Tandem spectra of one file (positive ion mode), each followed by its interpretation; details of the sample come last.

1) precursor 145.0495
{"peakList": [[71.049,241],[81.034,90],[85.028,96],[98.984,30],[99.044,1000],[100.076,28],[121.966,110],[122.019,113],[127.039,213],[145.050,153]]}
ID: Ion formula C6H9O4+; adduct and structure open. Estimated probability 1.00. RT = 7.1 min.
Peaks: 71.049 C4H7O+ (C2H2O3 lost) | 81.034 C5H5O+ (CH2O2 + H2O lost) | 85.028 C4H5O2+ (C2H4O2 lost) | 99.044 C5H7O2+ (CH2O2 lost) | 127.039 C6H7O3+ (H2O lost) | 145.050 C6H9O4+ (precursor)

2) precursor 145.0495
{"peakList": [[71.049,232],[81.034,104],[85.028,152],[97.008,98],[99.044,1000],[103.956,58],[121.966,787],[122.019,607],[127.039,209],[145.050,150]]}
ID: Ion formula C6H9O4+; adduct and structure open. Estimated probability 1.00. RT = 7.7 min.
Peaks: 71.049 C4H7O+ (C2H2O3 lost) | 81.034 C5H5O+ (CH2O2 + H2O lost) | 85.028 C4H5O2+ (C2H4O2 lost) | 99.044 C5H7O2+ (CH2O2 lost) | 127.039 C6H7O3+ (H2O lost) | 145.050 C6H9O4+ (precursor)

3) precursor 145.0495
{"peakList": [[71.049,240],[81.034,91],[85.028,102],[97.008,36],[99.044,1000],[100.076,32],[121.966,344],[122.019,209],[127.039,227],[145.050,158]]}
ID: Ion formula C6H9O4+; adduct and structure open. Estimated probability 1.00. RT = 7.2 min.
Peaks: 71.049 C4H7O+ (C2H2O3 lost) | 81.034 C5H5O+ (CH2O2 + H2O lost) | 85.028 C4H5O2+ (C2H4O2 lost) | 99.044 C5H7O2+ (CH2O2 lost) | 127.039 C6H7O3+ (H2O lost) | 145.050 C6H9O4+ (precursor)

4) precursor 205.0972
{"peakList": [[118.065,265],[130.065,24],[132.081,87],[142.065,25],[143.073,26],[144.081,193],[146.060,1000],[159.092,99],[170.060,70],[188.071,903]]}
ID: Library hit: Tryptophan; C11H12N2O2; [M+H]+; c1cccc2[nH]cc(CC(N)C(=O)O)c12. The isomer O=C(O)CNCc1c[nH]c2ccccc12 fits about as well. (Organoheterocyclic compounds > Indoles and derivatives). RT = 7.7 min.
Peaks: 118.065 C8H8N+ (C3H5NO2 lost) | 130.065 C9H8N+ (C2H5NO2 lost) | 132.081 C9H10N+ (C2H3NO2 lost) | 142.065 C10H8N+ (CH5NO2 lost) | 144.081 C10H10N+ (CH3NO2 lost) | 146.060 C9H8NO+ (C2H5NO lost) | 159.092 C10H11N2+ (CH2O2 lost) | 170.060 C11H8NO+ (H2O + NH3 lost) | 188.071 C11H10NO2+ (NH3 lost)

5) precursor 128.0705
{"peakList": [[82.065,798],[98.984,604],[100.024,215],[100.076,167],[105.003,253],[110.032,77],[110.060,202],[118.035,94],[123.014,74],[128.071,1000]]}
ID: Ion formula C6H10NO2+; adduct and structure open. Estimated probability 0.97. RT = 7.0 min.
Peaks: 82.065 C5H8N+ (CH2O2 lost) | 100.076 C5H10NO+ (CO lost) | 110.060 C6H8NO+ (H2O lost) | 128.071 C6H10NO2+ (precursor)

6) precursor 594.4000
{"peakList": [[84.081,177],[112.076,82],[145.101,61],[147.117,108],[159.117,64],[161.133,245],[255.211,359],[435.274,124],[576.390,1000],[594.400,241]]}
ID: Ion C33H56NO8+, likely [M+H]+ of C33H55NO8; structure open. Likely class: Steroids and steroid derivatives. Estimated probability 0.97. RT = 8.3 min.
Chance of each structure for C33H55NO8 [M+H]+: CC1CNC2(OC3CC4C5CCC6CC(OC7OC(CO)C(O)C(O)C7O)CCC6(C)C5CCC4(C)C3C2C)C(O)C1 (in silico): 0.12 | not listed: 0.88
Peaks: 84.081 C5H10N+ | 112.076 C6H10NO+ | 145.101 C11H13+ | 147.117 C11H15+ | 159.117 C12H15+ | 161.133 C12H17+ | 255.211 C19H27+ | 435.274 C25H39O6+ | 576.390 C33H54NO7+ (H2O lost) | 594.400 C33H56NO8+ (precursor)

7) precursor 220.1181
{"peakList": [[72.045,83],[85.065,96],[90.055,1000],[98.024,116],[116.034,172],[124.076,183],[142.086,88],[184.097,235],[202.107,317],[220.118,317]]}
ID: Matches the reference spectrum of pantothenic acid. Formula C9H17NO5, ion [M+H]+, structure CC(C)(CO)C(O)C(=O)NCCC(=O)O. Belongs to Organic oxygen compounds > Organooxygen compounds. RT = 7.2 min.
Peaks: 72.045 C3H6NO+ | 85.065 C5H9O+ | 90.055 C3H8NO2+ | 98.024 C4H4NO2+ | 116.034 C4H6NO3+ (*C(=O)NCCC(=O)O) | 124.076 C7H10NO+ (C2H8O4 lost) | 142.086 C7H12NO2+ (C2H6O3 lost) | 184.097 C9H14NO3+ (2 H2O lost) | 202.107 C9H16NO4+ (H2O lost) | 220.118 C9H18NO5+ (precursor)

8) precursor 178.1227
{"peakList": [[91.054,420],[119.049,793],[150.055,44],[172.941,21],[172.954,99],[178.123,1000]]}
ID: Ion formula C11H16NO+; adduct and structure open. Estimated probability 1.00. RT = 7.5 min.
Chance of each structure for C11H16NO [M]+: [(E)-2-(4-hydroxyphenyl)ethenyl]-trimethylazanium, C[N+](C)(C)C=Cc1ccc(O)cc1: 0.12 | trimethyl(phenacyl)azanium, C[N+](C)(C)CC(=O)c1ccccc1: 0.10 | trimethyl-(4-methylbenzoyl)azanium, Cc1ccc(C(=O)[N+](C)(C)C)cc1: 0.06 | (2-formylphenyl)methyl-trimethylazanium, C[N+](C)(C)Cc1ccccc1C=O: 0.05 | not listed: 0.67
Peaks: 91.054 C7H7+ (C4H9NO lost) | 119.049 C8H7O+ (C3H9N lost) | 178.123 C11H16NO+ (precursor)

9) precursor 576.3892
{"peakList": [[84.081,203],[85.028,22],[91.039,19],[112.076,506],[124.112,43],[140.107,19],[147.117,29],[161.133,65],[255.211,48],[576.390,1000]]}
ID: Ion formula probably C33H54NO7+. Estimated probability 0.76. RT = 8.3 min.
Peaks: 84.081 C5H10N+ | 85.028 C4H5O2+ | 112.076 C6H10NO+ | 124.112 C8H14N+ | 147.117 C11H15+ | 161.133 C12H17+ | 255.211 C19H27+ | 576.390 C33H54NO7+ (precursor)

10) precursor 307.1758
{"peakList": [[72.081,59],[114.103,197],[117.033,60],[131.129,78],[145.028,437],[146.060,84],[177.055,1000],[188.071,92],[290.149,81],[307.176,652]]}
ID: Level 3: C15H22N4O3 | [M+H]+ | Feruloyl agmatine or isomer | COc1cc(C=CC(=O)NCCCCN=C(N)N)ccc1O. Compound class: Phenylpropanoids and polyketides > Cinnamic acids and derivatives. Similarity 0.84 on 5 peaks. RT = 7.7 min.
Peaks: 72.081 C4H10N+ | 114.103 C5H12N3+ | 131.129 C5H15N4+ | 145.028 C9H5O2+ | 177.055 C10H9O3+ | 307.176 C15H23N4O3+ (precursor)

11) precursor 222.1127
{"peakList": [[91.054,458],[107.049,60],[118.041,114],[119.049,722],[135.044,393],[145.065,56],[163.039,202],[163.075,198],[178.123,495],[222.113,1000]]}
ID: Ion formula C12H16NO3+; adduct and structure open. Estimated probability 1.00. RT = 7.7 min.
Peaks: 91.054 C7H7+ | 107.049 C7H7O+ | 118.041 C8H6O+• | 119.049 C8H7O+ | 135.044 C8H7O2+ (C4H9NO lost) | 145.065 C10H9O+ (C2H7NO2 lost) | 163.039 C9H7O3+ (C3H9N lost) | 163.075 C10H11O2+ (C2H5NO lost) | 178.123 C11H16NO+ (CO2 lost) | 222.113 C12H16NO3+ (precursor)

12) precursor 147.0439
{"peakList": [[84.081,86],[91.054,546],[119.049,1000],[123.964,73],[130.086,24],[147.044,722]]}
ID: Ion formula C9H7O2+; adduct and structure open. Estimated probability 1.00. RT = 7.9 min.
Peaks: 91.054 C7H7+ (C2O2 lost) | 119.049 C8H7O+ (CO lost) | 147.044 C9H7O2+ (precursor)

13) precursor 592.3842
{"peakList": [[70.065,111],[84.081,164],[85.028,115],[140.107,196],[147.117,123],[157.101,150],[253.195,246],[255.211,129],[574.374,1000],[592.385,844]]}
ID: Ion C33H54NO8+, likely [M+H]+ of C33H53NO8; structure open. Likely class: Steroids and steroid derivatives. Estimated probability 0.98. RT = 8.3 min.
Chance of each structure for C33H53NO8 [M+H]+: CC1CNC2(OC3CC4C5CC=C6CC(OC7OC(CO)C(O)C(O)C7O)CCC6(C)C5CCC4(C)C3C2C)C(O)C1 (in silico): 0.15 | not listed: 0.85
Peaks: 70.065 C4H8N+ | 84.081 C5H10N+ | 85.028 C4H5O2+ | 140.107 C8H14NO+ | 147.117 C11H15+ | 157.101 C12H13+ | 253.195 C19H25+ | 255.211 C19H27+ | 574.374 C33H52NO7+ (H2O lost) | 592.385 C33H54NO8+ (precursor)

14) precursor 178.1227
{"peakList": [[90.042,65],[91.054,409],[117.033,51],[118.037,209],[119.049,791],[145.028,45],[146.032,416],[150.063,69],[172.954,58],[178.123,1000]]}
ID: Ion formula C11H16NO+; adduct and structure open. Estimated probability 0.97. RT = 7.8 min.
Chance of each structure for C11H16NO [M]+: trimethyl-(4-methylbenzoyl)azanium, Cc1ccc(C(=O)[N+](C)(C)C)cc1: 0.21 | (2-formylphenyl)methyl-trimethylazanium, C[N+](C)(C)Cc1ccccc1C=O: 0.17 | [(E)-2-(4-hydroxyphenyl)ethenyl]-trimethylazanium, C[N+](C)(C)C=Cc1ccc(O)cc1: 0.09 | (4-formylphenyl)methyl-trimethylazanium, C[N+](C)(C)Cc1ccc(C=O)cc1: 0.06 | trimethyl(phenacyl)azanium, C[N+](C)(C)CC(=O)c1ccccc1: 0.05 | not listed: 0.42
Peaks: 91.054 C7H7+ (C4H9NO lost) | 119.049 C8H7O+ (C3H9N lost) | 178.123 C11H16NO+ (precursor)

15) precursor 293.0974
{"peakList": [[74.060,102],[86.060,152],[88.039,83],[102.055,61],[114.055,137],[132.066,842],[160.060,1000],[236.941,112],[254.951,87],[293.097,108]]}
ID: EDTA, C10H16N2O8, [M+H]+, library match (level 2). SMILES C(CN(CC(=O)O)CC(=O)O)N(CC(=O)O)CC(=O)O. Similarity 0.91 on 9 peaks. RT = 7.1 min.
Peaks: 74.060 C3H8NO+ | 86.060 C4H8NO+ | 88.039 C3H6NO2+ | 102.055 C4H8NO2+ | 114.055 C5H8NO2+ | 132.066 C5H10NO3+ | 160.060 C6H10NO4+ (*CCN(CC(=O)O)CC(=O)O) | 293.097 C10H17N2O8+ (precursor)

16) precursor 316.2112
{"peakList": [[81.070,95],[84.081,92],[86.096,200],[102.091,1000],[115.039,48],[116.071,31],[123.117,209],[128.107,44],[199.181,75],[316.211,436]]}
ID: Ion C16H30NO5+, likely [M+H]+ of C16H29NO5; structure open. Likely class: Fatty Acyls. Estimated probability 0.96. RT = 7.7 min.
Chance of each structure for C16H29NO5 [M+H]+: COC(=O)CCC(=O)OCCN1C(C)(C)CC(O)CC1(C)C: 0.10 | CC1(C)CC(OC(=O)CCCC(=O)O)CC(C)(C)N1CCO (in silico): 0.04 | COC(=O)CCC(=O)OC1CC(C)(C)N(CCO)C(C)(C)C1 (in silico): 0.04 | not listed: 0.82
Peaks: 81.070 C6H9+ | 84.081 C5H10N+ | 86.096 C5H12N+ | 102.091 C5H12NO+ | 115.039 C5H7O3+ | 123.117 C9H15+ | 128.107 C7H14NO+ | 316.211 C16H30NO5+ (precursor)

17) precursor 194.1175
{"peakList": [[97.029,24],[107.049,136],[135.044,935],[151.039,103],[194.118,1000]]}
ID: Ion formula C11H16NO2+; adduct and structure open. Estimated probability 0.99. RT = 7.6 min.
Peaks: 107.049 C7H7O+ (C4H9NO lost) | 135.044 C8H7O2+ (C3H9N lost) | 194.118 C11H16NO2+ (precursor)

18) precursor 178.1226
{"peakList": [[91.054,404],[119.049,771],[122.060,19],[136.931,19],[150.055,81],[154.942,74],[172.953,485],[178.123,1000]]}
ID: Ion formula C11H16NO+; adduct and structure open. Estimated probability 1.00. RT = 7.0 min.
Chance of each structure for C11H16NO [M]+: (2-formylphenyl)methyl-trimethylazanium, C[N+](C)(C)Cc1ccccc1C=O: 0.25 | [(E)-2-(4-hydroxyphenyl)ethenyl]-trimethylazanium, C[N+](C)(C)C=Cc1ccc(O)cc1: 0.06 | trimethyl(phenacyl)azanium, C[N+](C)(C)CC(=O)c1ccccc1: 0.05 | trimethyl-(4-methylbenzoyl)azanium, Cc1ccc(C(=O)[N+](C)(C)C)cc1: 0.04 | not listed: 0.60
Peaks: 91.054 C7H7+ (C4H9NO lost) | 119.049 C8H7O+ (C3H9N lost) | 178.123 C11H16NO+ (precursor)

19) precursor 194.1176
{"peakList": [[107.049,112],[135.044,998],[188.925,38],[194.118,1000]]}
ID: Ion formula C11H16NO2+; adduct and structure open. Estimated probability 0.99. RT = 7.5 min.
Peaks: 107.049 C7H7O+ (C4H9NO lost) | 135.044 C8H7O2+ (C3H9N lost) | 194.118 C11H16NO2+ (precursor)

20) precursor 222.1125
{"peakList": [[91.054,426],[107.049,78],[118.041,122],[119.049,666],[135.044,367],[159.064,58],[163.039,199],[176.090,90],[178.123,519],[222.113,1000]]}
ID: Ion formula C12H16NO3+; adduct and structure open. Estimated probability 1.00. RT = 7.6 min.
Peaks: 91.054 C7H7+ | 107.049 C7H7O+ | 118.041 C8H6O+• | 119.049 C8H7O+ | 135.044 C8H7O2+ (C4H9NO lost) | 163.039 C9H7O3+ (C3H9N lost) | 178.123 C11H16NO+ (CO2 lost) | 222.113 C12H16NO3+ (precursor)

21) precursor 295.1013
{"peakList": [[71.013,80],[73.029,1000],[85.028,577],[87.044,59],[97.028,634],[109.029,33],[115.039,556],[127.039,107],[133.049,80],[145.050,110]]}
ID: Ion formula C11H19O9+; adduct and structure open. Estimated probability 1.00. RT = 8.5 min.
Peaks: 71.013 C3H3O2+ | 73.029 C3H5O2+ | 85.028 C4H5O2+ | 87.044 C4H7O2+ | 97.028 C5H5O2+ | 115.039 C5H7O3+ | 127.039 C6H7O3+ | 133.049 C5H9O4+ | 145.050 C6H9O4+

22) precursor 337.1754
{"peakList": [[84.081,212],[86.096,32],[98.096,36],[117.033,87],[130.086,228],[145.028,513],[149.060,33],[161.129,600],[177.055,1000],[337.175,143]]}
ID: Ion C17H25N2O5+, likely [M+H]+ of C17H24N2O5; structure open. Estimated probability 0.93. RT = 7.9 min.
Chance of each structure for C17H24N2O5 [M+H]+: CNC(CCCCNC(=O)C=Cc1ccc(O)c(OC)c1)C(=O)O (in silico): 0.09 | CNCCCCC(NC(=O)C=Cc1ccc(O)c(OC)c1)C(=O)O (in silico): 0.06 | not listed: 0.85
Peaks: 84.081 C5H10N+ | 117.033 C8H5O+ | 130.086 C6H12NO2+ | 145.028 C9H5O2+ | 161.129 C7H17N2O2+ | 177.055 C10H9O3+ | 337.175 C17H25N2O5+ (precursor)

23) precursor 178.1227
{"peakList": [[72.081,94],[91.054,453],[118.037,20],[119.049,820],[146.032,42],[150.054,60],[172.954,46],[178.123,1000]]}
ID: Ion formula C11H16NO+; adduct and structure open. Estimated probability 1.00. RT = 8.1 min.
Chance of each structure for C11H16NO [M]+: [(E)-2-(4-hydroxyphenyl)ethenyl]-trimethylazanium, C[N+](C)(C)C=Cc1ccc(O)cc1: 0.12 | trimethyl(phenacyl)azanium, C[N+](C)(C)CC(=O)c1ccccc1: 0.10 | trimethyl-(4-methylbenzoyl)azanium, Cc1ccc(C(=O)[N+](C)(C)C)cc1: 0.06 | (2-formylphenyl)methyl-trimethylazanium, C[N+](C)(C)Cc1ccccc1C=O: 0.05 | not listed: 0.67
Peaks: 72.081 C4H10N+ | 91.054 C7H7+ (C4H9NO lost) | 119.049 C8H7O+ (C3H9N lost) | 178.123 C11H16NO+ (precursor)

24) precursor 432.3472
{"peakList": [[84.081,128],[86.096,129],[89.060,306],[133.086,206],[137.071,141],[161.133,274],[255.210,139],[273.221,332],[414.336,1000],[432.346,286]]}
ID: Ion C27H46NO3+, likely [M+H]+ of C27H45NO3; structure open. Likely class: Steroids and steroid derivatives. Estimated probability 0.93. RT = 8.2 min.
Chance of each structure for C27H45NO3 [M+H]+: CC1CNC2(OC3CC4C5CCC6CC(O)CCC6(C)C5CCC4(C)C3C2C)C(O)C1: 0.10 | not listed: 0.90
Peaks: 84.081 C5H10N+ | 86.096 C5H12N+ | 161.133 C12H17+ | 255.210 C19H27+ | 273.221 C19H29O+ | 414.336 C27H44NO2+ (H2O lost) | 432.346 C27H46NO3+ (precursor)

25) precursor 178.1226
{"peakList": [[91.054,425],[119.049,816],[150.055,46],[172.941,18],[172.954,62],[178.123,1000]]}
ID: Ion formula C11H16NO+; adduct and structure open. Estimated probability 1.00. RT = 7.6 min.
Chance of each structure for C11H16NO [M]+: [(E)-2-(4-hydroxyphenyl)ethenyl]-trimethylazanium, C[N+](C)(C)C=Cc1ccc(O)cc1: 0.12 | trimethyl(phenacyl)azanium, C[N+](C)(C)CC(=O)c1ccccc1: 0.10 | trimethyl-(4-methylbenzoyl)azanium, Cc1ccc(C(=O)[N+](C)(C)C)cc1: 0.06 | (2-formylphenyl)methyl-trimethylazanium, C[N+](C)(C)Cc1ccccc1C=O: 0.05 | not listed: 0.67
Peaks: 91.054 C7H7+ (C4H9NO lost) | 119.049 C8H7O+ (C3H9N lost) | 178.123 C11H16NO+ (precursor)

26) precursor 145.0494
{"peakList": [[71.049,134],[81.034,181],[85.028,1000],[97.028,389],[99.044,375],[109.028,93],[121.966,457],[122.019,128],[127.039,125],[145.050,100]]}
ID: Ion formula C6H9O4+; adduct and structure open. May be an in-source fragment. Estimated probability 1.00. RT = 8.6 min.
Peaks: 71.049 C4H7O+ (C2H2O3 lost) | 81.034 C5H5O+ (CH2O2 + H2O lost) | 85.028 C4H5O2+ (C2H4O2 lost) | 97.028 C5H5O2+ (CH4O2 lost) | 99.044 C5H7O2+ (CH2O2 lost) | 109.028 C6H5O2+ (2 H2O lost) | 127.039 C6H7O3+ (H2O lost) | 145.050 C6H9O4+ (precursor)

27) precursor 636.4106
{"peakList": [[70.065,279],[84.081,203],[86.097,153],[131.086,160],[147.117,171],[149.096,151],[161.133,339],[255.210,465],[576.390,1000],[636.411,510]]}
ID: Ion formula C35H58NO9+; adduct and structure open. Likely class: Steroids and steroid derivatives. Estimated probability 0.98. RT = 8.4 min.
Peaks: 70.065 C4H8N+ | 84.081 C5H10N+ | 86.097 C5H12N+ | 131.086 C10H11+ | 147.117 C11H15+ | 149.096 C10H13O+ | 161.133 C12H17+ | 255.210 C19H27+ | 576.390 C33H54NO7+ (C2H4O2 lost) | 636.411 C35H58NO9+ (precursor)

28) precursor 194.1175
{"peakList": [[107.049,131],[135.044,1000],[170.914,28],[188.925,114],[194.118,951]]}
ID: Ion formula C11H16NO2+; adduct and structure open. Estimated probability 0.99. RT = 7.2 min.
Peaks: 107.049 C7H7O+ (C4H9NO lost) | 135.044 C8H7O2+ (C3H9N lost) | 194.118 C11H16NO2+ (precursor)

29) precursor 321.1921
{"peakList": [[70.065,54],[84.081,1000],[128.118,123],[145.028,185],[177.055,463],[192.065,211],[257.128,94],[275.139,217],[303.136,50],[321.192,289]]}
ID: Ion C16H25N4O3+, likely [M+H]+ of C16H24N4O3; structure open. Likely class: Cinnamic acids and derivatives. Estimated probability 0.89. RT = 7.8 min.
Chance of each structure for C16H24N4O3 [M+H]+: CNC(=N)NCCCCNC(=O)C=Cc1ccc(O)c(OC)c1 (in silico): 0.13 | COc1cc(C=CC(=O)NCCCCCNC(=N)N)ccc1O (in silico): 0.06 | CNCCCCN=C(N)NC(=O)C=Cc1ccc(O)c(OC)c1: 0.04 | not listed: 0.77
Peaks: 70.065 C4H8N+ | 84.081 C5H10N+ | 128.118 C6H14N3+ | 145.028 C9H5O2+ | 177.055 C10H9O3+ | 192.065 C10H10NO3+ | 257.128 C15H17N2O2+ (CH8N2O lost) | 275.139 C15H19N2O3+ (CH6N2 lost) | 321.192 C16H25N4O3+ (precursor)

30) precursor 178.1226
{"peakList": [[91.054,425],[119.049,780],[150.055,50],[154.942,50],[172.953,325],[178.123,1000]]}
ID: Ion formula C11H16NO+; adduct and structure open. Estimated probability 1.00. RT = 7.2 min.
Chance of each structure for C11H16NO [M]+: (2-formylphenyl)methyl-trimethylazanium, C[N+](C)(C)Cc1ccccc1C=O: 0.25 | [(E)-2-(4-hydroxyphenyl)ethenyl]-trimethylazanium, C[N+](C)(C)C=Cc1ccc(O)cc1: 0.06 | trimethyl(phenacyl)azanium, C[N+](C)(C)CC(=O)c1ccccc1: 0.05 | trimethyl-(4-methylbenzoyl)azanium, Cc1ccc(C(=O)[N+](C)(C)C)cc1: 0.04 | not listed: 0.60
Peaks: 91.054 C7H7+ (C4H9NO lost) | 119.049 C8H7O+ (C3H9N lost) | 178.123 C11H16NO+ (precursor)

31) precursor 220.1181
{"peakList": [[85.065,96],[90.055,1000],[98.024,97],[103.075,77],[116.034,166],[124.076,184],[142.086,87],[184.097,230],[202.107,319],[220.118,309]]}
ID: Neutral formula C9H17NO5 ([M+H]+); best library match pantothenic acid, SMILES CC(C)(CO)C(O)C(=O)NCCC(=O)O. RT = 7.1 min.
Peaks: 85.065 C5H9O+ | 90.055 C3H8NO2+ | 98.024 C4H4NO2+ | 103.075 C5H11O2+ (*C(O)C(C)(C)CO) | 116.034 C4H6NO3+ (*C(=O)NCCC(=O)O) | 124.076 C7H10NO+ (C2H8O4 lost) | 142.086 C7H12NO2+ (C2H6O3 lost) | 184.097 C9H14NO3+ (2 H2O lost) | 202.107 C9H16NO4+ (H2O lost) | 220.118 C9H18NO5+ (precursor)

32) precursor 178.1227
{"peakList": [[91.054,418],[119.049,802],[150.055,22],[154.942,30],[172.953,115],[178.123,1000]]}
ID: Ion formula C11H16NO+; adduct and structure open. Estimated probability 1.00. RT = 7.3 min.
Peaks: 91.054 C7H7+ (C4H9NO lost) | 119.049 C8H7O+ (C3H9N lost) | 178.123 C11H16NO+ (precursor)

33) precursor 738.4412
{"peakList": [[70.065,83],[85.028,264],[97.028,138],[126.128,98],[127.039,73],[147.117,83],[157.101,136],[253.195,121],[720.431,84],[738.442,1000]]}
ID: Ion C39H64NO12+, likely [M+H]+ of C39H63NO12; structure open. Likely class: Steroids and steroid derivatives. Estimated probability 0.99. RT = 8.5 min.
Chance of each structure for C39H63NO12 [M+H]+: CC1CCC2(NC1)OC1CC3C4CC=C5CC(OC6OC(CO)C(O)C(OC7OC(CO)C(O)C(O)C7O)C6O)CCC5(C)C4CCC3(C)C1C2C: 0.07 | CC1CCC2(NC1)OC1CC3C4CC=C5CC(OC6OC(CO)C(OC7OC(CO)C(O)C(O)C7O)C(O)C6O)CCC5(C)C4CCC3(C)C1C2C (in silico): 0.05 | not listed: 0.88
Peaks: 70.065 C4H8N+ | 85.028 C4H5O2+ | 97.028 C5H5O2+ | 126.128 C8H16N+ | 127.039 C6H7O3+ | 147.117 C11H15+ | 157.101 C12H13+ | 253.195 C19H25+ | 720.431 C39H62NO11+ (H2O lost) | 738.442 C39H64NO12+ (precursor)

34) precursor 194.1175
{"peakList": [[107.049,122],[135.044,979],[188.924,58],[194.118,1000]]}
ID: Ion formula C11H16NO2+; adduct and structure open. Estimated probability 0.99. RT = 7.3 min.
Peaks: 107.049 C7H7O+ (C4H9NO lost) | 135.044 C8H7O2+ (C3H9N lost) | 194.118 C11H16NO2+ (precursor)

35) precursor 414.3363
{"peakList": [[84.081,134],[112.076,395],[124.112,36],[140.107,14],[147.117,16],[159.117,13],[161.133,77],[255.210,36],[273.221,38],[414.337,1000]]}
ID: Ion formula C27H44NO2+; adduct and structure open. Estimated probability 1.00. RT = 8.3 min.
Peaks: 84.081 C5H10N+ | 112.076 C6H10NO+ | 124.112 C8H14N+ | 161.133 C12H17+ | 255.210 C19H27+ | 273.221 C19H29O+ | 414.337 C27H44NO2+ (precursor)

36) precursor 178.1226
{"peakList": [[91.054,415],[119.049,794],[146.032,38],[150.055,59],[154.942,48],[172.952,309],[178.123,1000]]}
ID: Ion formula C11H16NO+; adduct and structure open. Estimated probability 1.00. RT = 8.4 min.
Peaks: 91.054 C7H7+ (C4H9NO lost) | 119.049 C8H7O+ (C3H9N lost) | 178.123 C11H16NO+ (precursor)

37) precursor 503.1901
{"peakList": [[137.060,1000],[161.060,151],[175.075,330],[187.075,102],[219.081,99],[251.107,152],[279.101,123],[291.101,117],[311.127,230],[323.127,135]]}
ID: Dehydrodiconiferyl alcohol 4-O-beta-D-glucopyranoside, C26H32O11, [M+H-H2O]+, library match (level 2). SMILES COc1cc(C2Oc3c(OC)cc(C=CCO)cc3C2CO)ccc1OC1OC(CO)C(O)C(O)C1O No standard was run, so an isomer is possible. (2-arylbenzofuran flavonoids). RT = 8.5 min.
Peaks: 137.060 C8H9O2+ | 161.060 C10H9O2+ | 175.075 C11H11O2+ | 187.075 C12H11O2+ | 219.081 C16H11O+ | 251.107 C17H15O2+ | 279.101 C18H15O3+ | 291.101 C19H15O3+ | 311.127 C19H19O4+ | 323.127 C20H19O4+

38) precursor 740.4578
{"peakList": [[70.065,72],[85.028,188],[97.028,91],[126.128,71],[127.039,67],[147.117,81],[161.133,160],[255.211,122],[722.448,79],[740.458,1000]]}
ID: Ion C39H66NO12+, likely [M+H]+ of C39H65NO12; structure open. Likely class: Steroids and steroid derivatives. Estimated probability 0.99. RT = 8.6 min.
Chance of each structure for C39H65NO12 [M+H]+: gamma-Tomatine, CC1CCC2(NC1)OC1CC3C4CCC5CC(OC6OC(CO)C(OC7OC(CO)C(O)C(O)C7O)C(O)C6O)CCC5(C)C4CCC3(C)C1C2C: 0.30 | CC1CCC2(NC1)OC1CC3C4CCC5CC(OC6OC(CO)C(O)C(O)C6OC6OC(CO)C(O)C(O)C6O)CCC5(C)C4CCC3(C)C1C2C (in silico): 0.03 | not listed: 0.67
Peaks: 70.065 C4H8N+ | 85.028 C4H5O2+ | 97.028 C5H5O2+ | 126.128 C8H16N+ | 127.039 C6H7O3+ | 147.117 C11H15+ | 161.133 C12H17+ | 255.211 C19H27+ | 722.448 C39H64NO11+ (H2O lost) | 740.458 C39H66NO12+ (precursor)

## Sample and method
Source: Solanum lycopersicum
Mass spectrometer: Q Exactive
Run details: extract: methanol-water (1:1); method: Scherzo column, positive ESI, Q Exactive; material: Stem
Project: Tomato Endophyte Positive Mode
Keywords: Tomato, Endophyte
